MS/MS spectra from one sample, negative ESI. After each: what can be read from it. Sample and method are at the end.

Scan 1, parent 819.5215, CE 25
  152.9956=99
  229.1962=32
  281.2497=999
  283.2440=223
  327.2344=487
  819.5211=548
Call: [M-H]- of PG 18:1_22:6, C46H77O10P (rule-based lipid annotation). RT = 7.8 min.
Peak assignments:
  152.9956 = C3H6O5P-
  281.2497 = C18H33O2-
  283.2440 = C21H31-
  327.2344 = C22H31O2-
  819.5211 = C46H76O10P- (precursor)

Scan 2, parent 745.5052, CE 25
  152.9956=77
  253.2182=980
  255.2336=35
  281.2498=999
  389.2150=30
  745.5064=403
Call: Fragments are those of a phosphatidylglycerol (or its isomer BMP). Mass fits PG 16:1_18:1, C40H75O10P, as [M-H]-. Chain lengths come from the fragments; sn-positions and double-bond positions are open. RT = 7.9 min.
Peak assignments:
  152.9956 = C3H6O5P-
  253.2182 = C16H29O2-
  281.2498 = C18H33O2-
  745.5064 = C40H74O10P- (precursor)

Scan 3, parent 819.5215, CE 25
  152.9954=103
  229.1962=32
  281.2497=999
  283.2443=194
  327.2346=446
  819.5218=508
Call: Level 3: PG 18:1_22:6 | C46H77O10P | [M-H]-. RT = 7.9 min.
Peak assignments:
  152.9954 = C3H6O5P-
  281.2497 = C18H33O2-
  283.2443 = C21H31-
  327.2346 = C22H31O2-
  819.5218 = C46H76O10P- (precursor)

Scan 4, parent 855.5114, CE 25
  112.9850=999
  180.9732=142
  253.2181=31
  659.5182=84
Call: No confident match or formula. RT = 7.7 min

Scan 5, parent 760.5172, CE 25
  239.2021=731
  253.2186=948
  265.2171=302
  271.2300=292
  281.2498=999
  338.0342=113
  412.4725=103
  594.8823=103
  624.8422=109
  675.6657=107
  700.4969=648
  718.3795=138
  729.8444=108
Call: PC 15:1_16:1, C39H74NO8P, [M+HCOO]-; phosphatidylcholine by its class-specific fragments. RT = 7.8 min.
Peak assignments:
  239.2021 = C15H27O2-
  253.2186 = C16H29O2-
  281.2498 = C18H33O2-

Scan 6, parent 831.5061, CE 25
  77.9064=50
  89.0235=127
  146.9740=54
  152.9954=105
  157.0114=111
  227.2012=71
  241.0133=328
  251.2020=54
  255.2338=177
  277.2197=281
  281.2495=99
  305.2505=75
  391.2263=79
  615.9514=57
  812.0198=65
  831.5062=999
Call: phosphatidylinositol; PI 34:3; C43H77O13P; [M-H]-. RT = 7.8 min.
Peak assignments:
  152.9954 = C3H6O5P-
  241.0133 = C6H10O8P-
  251.2020 = C16H27O2-
  255.2338 = C16H31O2-
  281.2495 = C18H33O2-
  305.2505 = C20H33O2-
  391.2263 = C19H36O6P-
  831.5062 = C43H76O13P- (precursor)

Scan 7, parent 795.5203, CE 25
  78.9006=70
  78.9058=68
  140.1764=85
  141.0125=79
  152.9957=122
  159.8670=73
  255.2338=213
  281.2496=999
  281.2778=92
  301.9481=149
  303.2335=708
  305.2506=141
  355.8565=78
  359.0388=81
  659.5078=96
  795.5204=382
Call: Fragments are those of a phosphatidylglycerol (or its isomer BMP). Mass fits PG 18:1_20:4, C44H77O10P, as [M-H]-. RT = 7.9 min.
Peak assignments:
  152.9957 = C3H6O5P-
  255.2338 = C16H31O2-
  281.2496 = C18H33O2-
  303.2335 = C20H31O2-
  305.2506 = C20H33O2-
  795.5204 = C44H76O10P- (precursor)

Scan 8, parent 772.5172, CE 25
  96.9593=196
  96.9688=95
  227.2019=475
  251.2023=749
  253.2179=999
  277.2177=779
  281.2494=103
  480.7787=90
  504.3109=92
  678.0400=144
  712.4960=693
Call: phosphatidylcholine; PC 32:3; C40H74NO8P; [M+HCOO]-. Only the total of carbons and double bonds is known. RT = 7.7 min.
Peak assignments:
  227.2019 = C14H27O2-
  251.2023 = C16H27O2-
  253.2179 = C16H29O2-
  277.2177 = C18H29O2-
  281.2494 = C18H33O2-
  504.3109 = C25H47NO7P-
  712.4960 = C39H71NO8P-

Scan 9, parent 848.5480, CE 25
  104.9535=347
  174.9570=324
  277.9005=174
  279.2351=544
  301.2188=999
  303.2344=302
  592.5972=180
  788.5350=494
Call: Ion C47H79NO10P-, likely [M+HCOO]- of C46H78NO8P; structure open. Likely class: Glycerophospholipids. Estimated probability 0.95. RT = 7.8 min.
Peak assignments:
  301.2188 = C20H29O2-
  303.2344 = C20H31O2-
  592.5972 = C43H76-•

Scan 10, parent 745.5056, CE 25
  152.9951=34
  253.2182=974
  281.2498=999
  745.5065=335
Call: PG 16:1_18:1, C40H75O10P, [M-H]-; phosphatidylglycerol (or its isomer BMP) by its class-specific fragments. RT = 7.8 min.
Peak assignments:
  253.2182 = C16H29O2-
  281.2498 = C18H33O2-
  745.5065 = C40H74O10P- (precursor)

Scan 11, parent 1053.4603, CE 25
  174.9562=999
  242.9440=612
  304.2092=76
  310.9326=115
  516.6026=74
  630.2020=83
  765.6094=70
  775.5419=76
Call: No confident match or formula. RT = 7.9 min

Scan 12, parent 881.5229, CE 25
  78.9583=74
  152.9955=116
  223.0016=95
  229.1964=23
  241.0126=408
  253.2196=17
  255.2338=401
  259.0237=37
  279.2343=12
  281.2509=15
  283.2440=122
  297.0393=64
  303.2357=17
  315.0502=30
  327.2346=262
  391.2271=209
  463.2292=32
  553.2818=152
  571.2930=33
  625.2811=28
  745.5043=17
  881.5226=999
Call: Level 3: PI 16:0_22:6 | C47H79O13P | [M-H]-. Double-bond positions are not determined. RT = 7.8 min.
Peak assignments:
  152.9955 = C3H6O5P-
  223.0016 = C6H8O7P-
  229.1964 = C17H25-
  241.0126 = C6H10O8P-
  255.2338 = C16H31O2-
  259.0237 = C6H12O9P-
  283.2440 = C21H31-
  297.0393 = C9H14O9P-
  315.0502 = C9H16O10P-
  327.2346 = C22H31O2-
  391.2271 = C19H36O6P-
  463.2292 = C32H31O3-
  553.2818 = C25H46O11P-
  571.2930 = C32H43O9-
  625.2811 = C31H46O11P-
  745.5043 = C40H74O10P-
  881.5226 = C47H78O13P- (precursor)

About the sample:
Source: Homo sapiens
MS platform: ABI Sciex 6600 TripleTOF
Strain: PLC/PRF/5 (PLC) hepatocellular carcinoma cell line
Material: Cultured cells
Genotype: wild type
This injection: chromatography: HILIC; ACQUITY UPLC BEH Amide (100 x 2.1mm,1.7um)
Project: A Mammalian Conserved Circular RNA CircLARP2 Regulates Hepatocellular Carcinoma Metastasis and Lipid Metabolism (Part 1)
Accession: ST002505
